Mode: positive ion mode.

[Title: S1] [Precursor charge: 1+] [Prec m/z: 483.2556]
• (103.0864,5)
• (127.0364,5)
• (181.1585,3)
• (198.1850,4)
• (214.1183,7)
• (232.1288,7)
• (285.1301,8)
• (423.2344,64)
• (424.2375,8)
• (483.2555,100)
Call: Likely formula C23H40O9 ([M+Na]+, ion C23H40NaO9+). RT = 4.8 min.
Fragment ions: m/z 483.2555 precursor | m/z 423.2344 C21H36NaO7+ | m/z 285.1301 C12H22NaO6+ | m/z 181.1585 C12H21O+ | m/z 127.0364 C4H8NaO3+

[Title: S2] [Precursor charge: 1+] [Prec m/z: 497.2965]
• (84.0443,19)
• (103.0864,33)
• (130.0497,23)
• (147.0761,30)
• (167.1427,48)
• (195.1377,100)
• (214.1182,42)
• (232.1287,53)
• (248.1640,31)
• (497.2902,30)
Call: Likely formula C24H40N4O7 ([M+H]+, ion C24H41N4O7+). This ion alone may not settle the call. RT = 4.3 min.
Fragment ions: m/z 497.2902 precursor | m/z 248.1640 C15H22NO2+ | m/z 232.1287 C9H18N3O4+ | m/z 214.1182 C9H16N3O3+ | m/z 195.1377 C12H19O2+ | m/z 167.1427 C11H19O+ | m/z 147.0761 C5H11N2O3+ | m/z 130.0497 C5H8NO3+ | m/z 103.0864 C4H11N2O+ | m/z 84.0443 C4H6NO+

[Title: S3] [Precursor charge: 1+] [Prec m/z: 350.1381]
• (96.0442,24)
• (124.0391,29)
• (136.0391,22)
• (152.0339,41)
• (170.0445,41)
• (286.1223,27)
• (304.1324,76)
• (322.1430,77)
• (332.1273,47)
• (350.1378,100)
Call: Ion formula C21H20NO4+; adduct and structure open. RT = 4.5 min.
Fragment ions: m/z 350.1378 precursor | m/z 332.1273 C21H18NO3+ | m/z 322.1430 C20H20NO3+ | m/z 304.1324 C20H18NO2+ | m/z 286.1223 C20H16NO+ | m/z 170.0445 C7H8NO4+ | m/z 152.0339 C7H6NO3+ | m/z 136.0391 C7H6NO2+ | m/z 124.0391 C6H6NO2+ | m/z 96.0442 C5H6NO+

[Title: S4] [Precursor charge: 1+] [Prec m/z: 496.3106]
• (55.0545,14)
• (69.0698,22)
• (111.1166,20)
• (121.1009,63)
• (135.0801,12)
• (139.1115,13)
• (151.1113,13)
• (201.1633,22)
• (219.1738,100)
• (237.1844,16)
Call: Likely formula C23H42O10 ([M+NH4]+, ion C23H46NO10+). RT = 3.9 min.
Fragment ions: m/z 237.1844 C15H25O2+ | m/z 219.1738 C15H23O+ | m/z 201.1633 C15H21+ | m/z 151.1113 C10H15O+ | m/z 139.1115 C9H15O+ | m/z 135.0801 C9H11O+ | m/z 121.1009 C9H13+ | m/z 111.1166 C8H15+ | m/z 69.0698 C5H9+ | m/z 55.0545 C4H7+

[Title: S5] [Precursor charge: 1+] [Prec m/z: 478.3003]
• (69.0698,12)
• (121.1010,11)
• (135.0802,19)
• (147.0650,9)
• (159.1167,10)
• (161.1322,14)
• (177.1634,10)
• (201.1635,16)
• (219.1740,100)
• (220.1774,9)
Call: Likely formula C23H40O9 ([M+NH4]+, ion C23H44NO9+). This ion alone may not settle the call. RT = 4.8 min.
Fragment ions: m/z 219.1740 C15H23O+ | m/z 201.1635 C15H21+ | m/z 177.1634 C13H21+ | m/z 161.1322 C12H17+ | m/z 159.1167 C12H15+ | m/z 147.0650 C6H11O4+ | m/z 135.0802 C9H11O+ | m/z 121.1010 C9H13+ | m/z 69.0698 C5H9+

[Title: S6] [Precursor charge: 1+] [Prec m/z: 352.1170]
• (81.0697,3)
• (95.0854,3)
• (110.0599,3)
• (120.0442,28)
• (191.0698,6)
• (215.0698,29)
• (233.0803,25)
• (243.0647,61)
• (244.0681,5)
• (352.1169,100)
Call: Likely formula C20H17NO5 ([M+H]+, ion C20H18NO5+). RT = 4.9 min.
Fragment ions: m/z 352.1169 precursor | m/z 243.0647 C14H11O4+ | m/z 233.0803 C13H13O4+ | m/z 215.0698 C13H11O3+ | m/z 191.0698 C11H11O3+ | m/z 120.0442 C7H6NO+ | m/z 110.0599 C6H8NO+ | m/z 95.0854 C7H11+ | m/z 81.0697 C6H9+

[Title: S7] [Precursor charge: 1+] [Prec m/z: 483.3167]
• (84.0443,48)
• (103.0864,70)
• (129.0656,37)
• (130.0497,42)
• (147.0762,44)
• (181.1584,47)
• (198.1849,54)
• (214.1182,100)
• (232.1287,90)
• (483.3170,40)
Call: Likely formula C24H42N4O6 ([M+H]+, ion C24H43N4O6+). RT = 4.8 min.
Fragment ions: m/z 483.3170 precursor | m/z 232.1287 C9H18N3O4+ | m/z 214.1182 C9H16N3O3+ | m/z 198.1849 C12H24NO+ | m/z 181.1584 C12H21O+ | m/z 147.0762 C5H11N2O3+ | m/z 130.0497 C5H8NO3+ | m/z 129.0656 C5H9N2O2+ | m/z 103.0864 C4H11N2O+ | m/z 84.0443 C4H6NO+

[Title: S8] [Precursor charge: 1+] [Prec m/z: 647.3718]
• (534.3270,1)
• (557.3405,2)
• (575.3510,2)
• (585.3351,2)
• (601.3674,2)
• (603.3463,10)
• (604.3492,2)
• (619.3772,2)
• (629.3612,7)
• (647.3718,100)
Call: Likely formula C30H52N6O8 ([M+Na]+, ion C30H52N6NaO8+). RT = 4.6 min.
Fragment ions: m/z 647.3718 precursor | m/z 629.3612 C30H50N6NaO7+ | m/z 619.3772 C29H52N6NaO7+ | m/z 601.3674 C29H50N6NaO6+ | m/z 585.3351 C28H46N6NaO6+ | m/z 575.3510 C27H48N6NaO6+ | m/z 557.3405 C27H46N6NaO5+

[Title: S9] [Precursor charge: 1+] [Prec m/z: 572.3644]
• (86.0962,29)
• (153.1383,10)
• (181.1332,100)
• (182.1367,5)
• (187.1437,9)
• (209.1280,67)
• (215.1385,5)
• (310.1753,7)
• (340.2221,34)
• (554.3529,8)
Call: Likely formula C27H49N5O8 ([M+H]+, ion C27H50N5O8+). Class: Carboxylic acids and derivatives. RT = 3.9 min.
Fragment ions: m/z 554.3529 C27H48N5O7+ | m/z 340.2221 C17H30N3O4+ | m/z 310.1753 C15H24N3O4+ | m/z 215.1385 C10H19N2O3+ | m/z 209.1280 C11H17N2O2+ | m/z 187.1437 C9H19N2O2+ | m/z 181.1332 C10H17N2O+ | m/z 153.1383 C9H17N2+ | m/z 86.0962 C5H12N+

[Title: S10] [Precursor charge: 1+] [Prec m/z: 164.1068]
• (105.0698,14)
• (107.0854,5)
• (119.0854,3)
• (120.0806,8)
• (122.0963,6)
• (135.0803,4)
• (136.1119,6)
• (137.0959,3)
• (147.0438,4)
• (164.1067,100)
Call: Ion formula C10H14NO+; adduct and structure open. RT = 3.8 min.
Fragment ions: m/z 164.1067 precursor | m/z 137.0959 C9H13O+ | m/z 136.1119 C9H14N+ | m/z 135.0803 C9H11O+ | m/z 122.0963 C8H12N+ | m/z 120.0806 C8H10N+ | m/z 119.0854 C9H11+ | m/z 107.0854 C8H11+ | m/z 105.0698 C8H9+

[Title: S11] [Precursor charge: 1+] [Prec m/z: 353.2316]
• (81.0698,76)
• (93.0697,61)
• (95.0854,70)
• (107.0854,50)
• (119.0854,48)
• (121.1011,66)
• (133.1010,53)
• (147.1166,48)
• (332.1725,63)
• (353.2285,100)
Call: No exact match. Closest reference: FA 18:2;O3 ([M+H-H2O]+ 311.2217), shifted by +42.0106 (+C2H2O). That gives C20H33O5+. The scaffold is a hypothesis. RT = 4.8 min.
Fragment ions: m/z 353.2285 precursor | m/z 147.1166 C11H15+ | m/z 133.1010 C10H13+ | m/z 121.1011 C9H13+ | m/z 119.0854 C9H11+ | m/z 107.0854 C8H11+ | m/z 95.0854 C7H11+ | m/z 93.0697 C7H9+ | m/z 81.0698 C6H9+

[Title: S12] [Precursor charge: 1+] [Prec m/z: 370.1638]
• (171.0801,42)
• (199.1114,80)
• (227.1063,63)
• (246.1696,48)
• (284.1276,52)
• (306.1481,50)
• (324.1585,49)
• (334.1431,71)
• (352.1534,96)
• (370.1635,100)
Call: Ion formula C21H24NO5+; adduct and structure open. RT = 4.1 min.
Fragment ions: m/z 370.1635 precursor | m/z 352.1534 C21H22NO4+ | m/z 334.1431 C21H20NO3+ | m/z 324.1585 C20H22NO3+ | m/z 306.1481 C20H20NO2+ | m/z 284.1276 C17H18NO3+ | m/z 227.1063 C15H15O2+ | m/z 199.1114 C14H15O+ | m/z 171.0801 C12H11O+

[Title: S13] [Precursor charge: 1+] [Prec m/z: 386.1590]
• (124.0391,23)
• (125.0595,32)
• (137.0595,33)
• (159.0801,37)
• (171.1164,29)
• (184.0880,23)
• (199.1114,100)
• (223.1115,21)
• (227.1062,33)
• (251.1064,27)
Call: Likely formula C21H23NO6 ([M+H]+, ion C21H24NO6+). RT = 4.4 min.
Fragment ions: m/z 251.1064 C17H15O2+ | m/z 227.1062 C15H15O2+ | m/z 223.1115 C16H15O+ | m/z 199.1114 C14H15O+ | m/z 184.0880 C13H12O+• | m/z 171.1164 C13H15+ | m/z 159.0801 C11H11O+ | m/z 137.0595 C8H9O2+ | m/z 125.0595 C7H9O2+ | m/z 124.0391 C6H6NO2+

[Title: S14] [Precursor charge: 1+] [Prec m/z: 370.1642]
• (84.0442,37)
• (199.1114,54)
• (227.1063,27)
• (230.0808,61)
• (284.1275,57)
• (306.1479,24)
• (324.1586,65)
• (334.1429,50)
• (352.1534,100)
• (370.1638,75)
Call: Ion formula C21H24NO5+; adduct and structure open. RT = 4.6 min.
Fragment ions: m/z 370.1638 precursor | m/z 352.1534 C21H22NO4+ | m/z 334.1429 C21H20NO3+ | m/z 324.1586 C20H22NO3+ | m/z 306.1479 C20H20NO2+ | m/z 284.1275 C17H18NO3+ | m/z 230.0808 C13H12NO3+ | m/z 227.1063 C15H15O2+ | m/z 199.1114 C14H15O+ | m/z 84.0442 C4H6NO+

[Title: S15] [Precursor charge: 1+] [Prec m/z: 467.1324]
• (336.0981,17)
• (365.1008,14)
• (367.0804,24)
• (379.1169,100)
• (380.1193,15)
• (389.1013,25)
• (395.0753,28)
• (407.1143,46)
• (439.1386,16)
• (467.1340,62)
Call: Ion formula C25H23O9+; adduct and structure open. RT = 4.8 min.
Fragment ions: m/z 467.1340 precursor | m/z 439.1386 C24H23O8+ | m/z 395.0753 C21H15O8+ | m/z 389.1013 C23H17O6+ | m/z 379.1169 C22H19O6+ | m/z 367.0804 C20H15O7+ | m/z 365.1008 C21H17O6+ | m/z 336.0981 C20H16O5+•

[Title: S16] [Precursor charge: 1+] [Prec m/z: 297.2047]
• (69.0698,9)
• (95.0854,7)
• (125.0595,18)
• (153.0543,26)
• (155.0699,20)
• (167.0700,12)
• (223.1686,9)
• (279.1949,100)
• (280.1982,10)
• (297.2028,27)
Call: Likely formula C17H28O4 ([M+H]+, ion C17H29O4+). RT = 4.9 min.
Fragment ions: m/z 297.2028 precursor | m/z 279.1949 C17H27O3+ | m/z 223.1686 C14H23O2+ | m/z 167.0700 C9H11O3+ | m/z 155.0699 C8H11O3+ | m/z 153.0543 C8H9O3+ | m/z 125.0595 C7H9O2+ | m/z 95.0854 C7H11+ | m/z 69.0698 C5H9+

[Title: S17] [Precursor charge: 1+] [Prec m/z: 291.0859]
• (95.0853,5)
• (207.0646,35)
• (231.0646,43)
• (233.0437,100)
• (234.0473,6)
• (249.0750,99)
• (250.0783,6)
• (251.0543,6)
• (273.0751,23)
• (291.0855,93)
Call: Level 2: Fonsecin | C15H14O6 | [M+H]+ | COc1cc(O)cc2cc3c(c(O)c12)C(=O)CC(C)(O)O3 Isomers are not excluded. RT = 5.0 min.
Fragment ions: m/z 291.0855 precursor | m/z 273.0751 C15H13O5+ | m/z 251.0543 C12H11O6+ | m/z 249.0750 C13H13O5+ | m/z 233.0437 C12H9O5+ | m/z 231.0646 C13H11O4+ | m/z 207.0646 C11H11O4+

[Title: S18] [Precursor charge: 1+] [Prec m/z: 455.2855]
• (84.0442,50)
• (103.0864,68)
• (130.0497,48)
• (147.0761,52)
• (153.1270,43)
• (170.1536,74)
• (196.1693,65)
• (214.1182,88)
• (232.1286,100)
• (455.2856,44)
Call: Tentative composition C22H39N4O6+. RT = 4.1 min.
Fragment ions: m/z 455.2856 precursor | m/z 232.1286 C9H18N3O4+ | m/z 214.1182 C9H16N3O3+ | m/z 196.1693 C12H22NO+ | m/z 170.1536 C10H20NO+ | m/z 153.1270 C10H17O+ | m/z 147.0761 C5H11N2O3+ | m/z 130.0497 C5H8NO3+ | m/z 103.0864 C4H11N2O+ | m/z 84.0442 C4H6NO+

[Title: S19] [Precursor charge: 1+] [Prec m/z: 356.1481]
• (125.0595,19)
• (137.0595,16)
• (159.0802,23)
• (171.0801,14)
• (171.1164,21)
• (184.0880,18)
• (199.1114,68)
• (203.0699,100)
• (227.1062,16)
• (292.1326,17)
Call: Ion formula C20H22NO5+; adduct and structure open. RT = 4.4 min.
Fragment ions: m/z 292.1326 C19H18NO2+ | m/z 227.1062 C15H15O2+ | m/z 203.0699 C12H11O3+ | m/z 199.1114 C14H15O+ | m/z 184.0880 C13H12O+• | m/z 171.1164 C13H15+ | m/z 171.0801 C12H11O+ | m/z 159.0802 C11H11O+ | m/z 137.0595 C8H9O2+ | m/z 125.0595 C7H9O2+

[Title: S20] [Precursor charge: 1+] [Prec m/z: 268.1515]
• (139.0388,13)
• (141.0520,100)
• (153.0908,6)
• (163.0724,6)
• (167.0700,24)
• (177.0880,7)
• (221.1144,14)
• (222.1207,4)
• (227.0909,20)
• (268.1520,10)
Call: Likely formula C12H23NO4 ([M+Na]+, ion C12H23NNaO4+). RT = 4.2 min.
Fragment ions: m/z 268.1520 precursor | m/z 221.1144 C11H18NaO3+ | m/z 177.0880 C9H14NaO2+ | m/z 167.0700 C9H11O3+ | m/z 163.0724 C8H12NaO2+ | m/z 153.0908 C9H13O2+ | m/z 141.0520 C5H10NaO3+ | m/z 139.0388 C7H7O3+

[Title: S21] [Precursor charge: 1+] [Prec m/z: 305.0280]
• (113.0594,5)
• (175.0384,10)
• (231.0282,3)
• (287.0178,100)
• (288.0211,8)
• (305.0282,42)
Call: Tentative composition C14H9O8+. RT = 4.6 min.
Fragment ions: m/z 305.0282 precursor | m/z 175.0384 C10H7O3+

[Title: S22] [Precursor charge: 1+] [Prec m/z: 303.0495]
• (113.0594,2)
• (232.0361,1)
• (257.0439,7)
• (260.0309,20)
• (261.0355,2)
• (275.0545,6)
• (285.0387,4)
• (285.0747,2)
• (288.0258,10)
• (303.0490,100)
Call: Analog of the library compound (COC1C(=O)C(=O)c2c(c(O)c3oc(C(C)=O)c(O)c3c2O)C1=O); mass difference -31.9898, -O2. So [M+H]+ of C15H10O7. The scaffold is a hypothesis. RT = 3.8 min.
Fragment ions: m/z 303.0490 precursor | m/z 288.0258 C14H8O7+• | m/z 285.0387 C15H9O6+ | m/z 275.0545 C14H11O6+ | m/z 260.0309 C13H8O6+• | m/z 257.0439 C14H9O5+

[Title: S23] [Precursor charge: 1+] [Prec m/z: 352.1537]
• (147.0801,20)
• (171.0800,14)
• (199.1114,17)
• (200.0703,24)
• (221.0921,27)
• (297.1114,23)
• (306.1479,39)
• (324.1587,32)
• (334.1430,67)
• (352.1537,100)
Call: Ion formula C21H22NO4+; adduct and structure open. RT = 4.7 min.
Fragment ions: m/z 352.1537 precursor | m/z 334.1430 C21H20NO3+ | m/z 324.1587 C20H22NO3+ | m/z 306.1479 C20H20NO2+ | m/z 297.1114 C18H17O4+ | m/z 200.0703 C12H10NO2+ | m/z 199.1114 C14H15O+ | m/z 171.0800 C12H11O+ | m/z 147.0801 C10H11O+

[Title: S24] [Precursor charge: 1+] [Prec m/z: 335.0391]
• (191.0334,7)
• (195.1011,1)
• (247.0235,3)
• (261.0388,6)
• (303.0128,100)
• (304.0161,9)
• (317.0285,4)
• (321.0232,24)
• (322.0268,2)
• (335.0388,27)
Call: Ion formula C15H11O9+; adduct and structure open. RT = 3.9 min.
Fragment ions: m/z 335.0388 precursor | m/z 321.0232 C14H9O9+ | m/z 261.0388 C13H9O6+ | m/z 191.0334 C10H7O4+

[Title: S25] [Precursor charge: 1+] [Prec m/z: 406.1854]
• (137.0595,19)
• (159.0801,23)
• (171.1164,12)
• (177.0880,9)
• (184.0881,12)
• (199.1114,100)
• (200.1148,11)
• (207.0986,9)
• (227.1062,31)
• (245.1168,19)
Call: Ion formula C21H28NO7+; adduct and structure open. RT = 4.1 min.
Fragment ions: m/z 245.1168 C15H17O3+ | m/z 227.1062 C15H15O2+ | m/z 199.1114 C14H15O+ | m/z 184.0881 C13H12O+• | m/z 171.1164 C13H15+ | m/z 159.0801 C11H11O+ | m/z 137.0595 C8H9O2+

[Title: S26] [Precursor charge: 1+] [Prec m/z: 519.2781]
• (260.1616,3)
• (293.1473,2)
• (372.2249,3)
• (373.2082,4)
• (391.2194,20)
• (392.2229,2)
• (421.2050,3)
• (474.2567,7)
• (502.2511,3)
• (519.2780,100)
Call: Likely formula C24H40N4O7 ([M+Na]+, ion C24H40N4NaO7+). RT = 4.3 min.
Fragment ions: m/z 519.2780 precursor | m/z 502.2511 C24H37N3NaO7+ | m/z 474.2567 C23H37N3NaO6+ | m/z 421.2050 C18H30N4NaO6+ | m/z 372.2249 C19H31N3NaO3+ | m/z 293.1473 C13H22N2NaO4+ | m/z 260.1616 C14H23NNaO2+

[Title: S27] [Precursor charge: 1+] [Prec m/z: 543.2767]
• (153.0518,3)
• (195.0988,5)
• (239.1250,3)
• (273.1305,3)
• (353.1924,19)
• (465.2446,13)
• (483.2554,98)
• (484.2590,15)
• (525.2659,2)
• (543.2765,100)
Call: Likely formula C25H44O11 ([M+Na]+, ion C25H44NaO11+). RT = 3.9 min.
Fragment ions: m/z 543.2765 precursor | m/z 483.2554 C23H40NaO9+ | m/z 465.2446 C23H38NaO8+ | m/z 353.1924 C17H30NaO6+ | m/z 195.0988 C9H16NaO3+

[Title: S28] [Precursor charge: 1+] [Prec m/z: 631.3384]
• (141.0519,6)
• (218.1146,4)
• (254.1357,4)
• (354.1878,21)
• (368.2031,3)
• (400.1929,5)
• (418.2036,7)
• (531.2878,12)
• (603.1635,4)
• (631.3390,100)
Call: Unassigned. RT = 4.7 min

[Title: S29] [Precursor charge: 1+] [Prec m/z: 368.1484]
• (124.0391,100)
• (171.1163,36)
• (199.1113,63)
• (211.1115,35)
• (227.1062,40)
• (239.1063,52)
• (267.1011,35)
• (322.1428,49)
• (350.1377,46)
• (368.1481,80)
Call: Ion formula C21H22NO5+; adduct and structure open. RT = 4.4 min.
Fragment ions: m/z 368.1481 precursor | m/z 350.1377 C21H20NO4+ | m/z 322.1428 C20H20NO3+ | m/z 267.1011 C17H15O3+ | m/z 239.1063 C16H15O2+ | m/z 227.1062 C15H15O2+ | m/z 211.1115 C15H15O+ | m/z 199.1113 C14H15O+ | m/z 171.1163 C13H15+ | m/z 124.0391 C6H6NO2+

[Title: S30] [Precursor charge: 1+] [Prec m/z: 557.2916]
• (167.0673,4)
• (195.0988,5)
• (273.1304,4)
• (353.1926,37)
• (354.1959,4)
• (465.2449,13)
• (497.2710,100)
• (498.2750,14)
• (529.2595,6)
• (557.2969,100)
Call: Not annotated. RT = 4.4 min

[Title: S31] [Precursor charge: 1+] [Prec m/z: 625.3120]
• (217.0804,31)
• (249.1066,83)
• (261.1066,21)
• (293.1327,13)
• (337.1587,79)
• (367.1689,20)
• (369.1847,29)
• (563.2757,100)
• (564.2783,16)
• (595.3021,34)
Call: No confident match or formula. RT = 4.3 min

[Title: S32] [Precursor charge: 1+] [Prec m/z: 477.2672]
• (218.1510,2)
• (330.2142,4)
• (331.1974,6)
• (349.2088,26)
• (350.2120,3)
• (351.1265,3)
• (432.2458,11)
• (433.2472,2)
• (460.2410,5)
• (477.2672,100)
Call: Likely formula C22H38N4O6 ([M+Na]+, ion C22H38N4NaO6+). Class: Carboxylic acids and derivatives. RT = 4.1 min.
Fragment ions: m/z 477.2672 precursor | m/z 460.2410 C22H35N3NaO6+ | m/z 432.2458 C21H35N3NaO5+ | m/z 351.1265 C13H20N4NaO6+ | m/z 330.2142 C17H29N3NaO2+ | m/z 218.1510 C12H21NNaO+

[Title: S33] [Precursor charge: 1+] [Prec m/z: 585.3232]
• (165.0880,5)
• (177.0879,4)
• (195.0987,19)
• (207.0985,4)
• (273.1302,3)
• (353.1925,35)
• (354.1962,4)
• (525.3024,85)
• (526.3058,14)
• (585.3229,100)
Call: Likely formula C28H50O11 ([M+Na]+, ion C28H50NaO11+). Class: Prenol lipids. RT = 4.4 min.
Fragment ions: m/z 585.3229 precursor | m/z 525.3024 C26H46NaO9+ | m/z 353.1925 C17H30NaO6+ | m/z 207.0985 C10H16NaO3+ | m/z 195.0987 C9H16NaO3+ | m/z 177.0879 C9H14NaO2+ | m/z 165.0880 C8H14NaO2+

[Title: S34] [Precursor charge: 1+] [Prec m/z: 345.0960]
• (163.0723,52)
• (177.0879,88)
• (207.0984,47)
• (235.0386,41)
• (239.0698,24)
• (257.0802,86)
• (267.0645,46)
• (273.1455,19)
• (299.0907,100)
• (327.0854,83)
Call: Likely formula C18H16O7 ([M+H]+, ion C18H17O7+). RT = 4.0 min.
Fragment ions: m/z 327.0854 C18H15O6+ | m/z 299.0907 C17H15O5+ | m/z 267.0645 C16H11O4+ | m/z 257.0802 C15H13O4+ | m/z 239.0698 C15H11O3+
Chance of each structure for C18H16O7 [M+H]+: COc1cc(C=O)cc(-c2cc(C=CC(=O)O)cc(OC)c2O)c1O, p=0.23 | COC(=O)C(=Cc1ccc(O)c(O)c1)c1c(C=O)ccc(OC)c1O, p=0.03 | something else, p=0.74

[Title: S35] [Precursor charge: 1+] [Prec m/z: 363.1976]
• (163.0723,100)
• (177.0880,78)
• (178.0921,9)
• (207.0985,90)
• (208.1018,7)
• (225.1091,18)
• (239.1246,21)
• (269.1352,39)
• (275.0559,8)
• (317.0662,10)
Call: Not annotated. RT = 4.4 min

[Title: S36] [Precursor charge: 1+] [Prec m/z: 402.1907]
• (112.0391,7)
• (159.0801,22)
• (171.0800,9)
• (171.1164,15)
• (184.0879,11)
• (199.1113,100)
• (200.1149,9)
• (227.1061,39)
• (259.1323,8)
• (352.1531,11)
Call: Likely formula C22H27NO6 ([M+H]+, ion C22H28NO6+). RT = 4.7 min.
Fragment ions: m/z 352.1531 C21H22NO4+ | m/z 259.1323 C16H19O3+ | m/z 227.1061 C15H15O2+ | m/z 199.1113 C14H15O+ | m/z 184.0879 C13H12O+• | m/z 171.1164 C13H15+ | m/z 171.0800 C12H11O+ | m/z 159.0801 C11H11O+ | m/z 112.0391 C5H6NO2+
Chance of each structure for C22H27NO6 [M+H]+: Lucilactaene, CC=C(C=C(C)C=CC=CC=C(C)C(=O)C1C(O)=NC2(O)CCOC12)C(=O)OC, p=0.32 | CC=C(C=C(C)C=CC=CC=C(C)C(=O)C12OC1C(CCO)NC2=O)C(=O)OC, p=0.15 | something else, p=0.53

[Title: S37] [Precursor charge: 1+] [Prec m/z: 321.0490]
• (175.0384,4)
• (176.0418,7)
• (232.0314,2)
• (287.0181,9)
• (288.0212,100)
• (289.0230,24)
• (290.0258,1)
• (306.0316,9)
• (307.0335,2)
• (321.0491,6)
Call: No annotation. RT = 4.6 min

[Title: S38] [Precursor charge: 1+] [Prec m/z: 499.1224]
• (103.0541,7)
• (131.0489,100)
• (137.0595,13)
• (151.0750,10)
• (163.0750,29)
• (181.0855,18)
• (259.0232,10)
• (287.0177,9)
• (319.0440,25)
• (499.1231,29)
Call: Ion formula C25H23O11+; adduct and structure open. RT = 4.3 min.
Fragment ions: m/z 499.1231 precursor | m/z 319.0440 C15H11O8+ | m/z 259.0232 C13H7O6+ | m/z 181.0855 C10H13O3+ | m/z 163.0750 C10H11O2+ | m/z 151.0750 C9H11O2+ | m/z 137.0595 C8H9O2+ | m/z 131.0489 C9H7O+ | m/z 103.0541 C8H7+

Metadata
Sample origin: Alternaria
Acquired on: Q Exactive
Study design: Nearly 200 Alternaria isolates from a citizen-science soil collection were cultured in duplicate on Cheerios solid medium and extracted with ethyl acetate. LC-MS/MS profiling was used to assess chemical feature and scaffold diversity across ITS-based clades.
Time: 3 weeks
Method: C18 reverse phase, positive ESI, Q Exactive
Extract: ethyl acetate
Material: fungal culture extract
Project: Chemical and Genetic Fungal Diversity
Keywords: LCMS, ALTERNARIA
